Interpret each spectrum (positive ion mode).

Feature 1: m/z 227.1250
44.0491	0.41 <C2H6N+>
86.0708	0.04
114.0659	1.00 <C4H8N3O+>
Ion formula C8H15N6O2+; adduct and structure open. Estimated probability 0.96.

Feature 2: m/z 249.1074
118.0869	0.07 <C5H12NO2+>
136.0483	1.00 <C4H7N3NaO+>
Ion formula C8H14N6NaO2+; adduct and structure open. Another ion of the same compound would help confirm this. Estimated probability 0.93.

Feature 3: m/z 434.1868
43.0173	0.05 <C2H3O+>
45.0333	0.06 <C2H5O+>
57.0334	0.23 <C3H5O+>
61.0280	0.35 <C2H5O2+>
73.0283	0.14 <C3H5O2+>
75.0444	0.10 <C3H7O2+>
85.0280	0.35 <C4H5O2+>
87.0440	0.02
91.0390	0.63 <C3H7O3+>
93.0547	0.84 <C3H9O3+>
97.0288	0.19 <C5H5O2+>
99.0441	0.03
103.0390	0.05 <C4H7O3+>
115.0393	0.02
127.0389	0.14 <C6H7O3+>
145.0496	0.37 <C6H9O4+>
163.0604	1.00 <C6H11O5+>
255.1075	0.82 <C9H19O8+>
272.1176	0.02
325.1147	0.06
417.1581	0.05
417.1682	0.03
Ion C15H32NO13+, likely [M+NH4]+ of C15H28O13; structure open. Class: Glycerolipids. Estimated probability 0.97.
Ranked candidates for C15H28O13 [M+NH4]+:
  OCC(O)COC1OC(COC2OC(CO)C(O)C(O)C2O)C(O)C(O)C1O 0.09
  OCC1OC(OCC(O)COC2OC(CO)C(O)C(O)C2O)C(O)C(O)C1O 0.05
  2-(D-glucopyranosyloxy)-3-hydroxypropyl D-galactopyranoside, OCC(COC1OC(CO)C(O)C(O)C1O)OC1OC(CO)C(O)C(O)C1O 0.04
  none of these 0.82
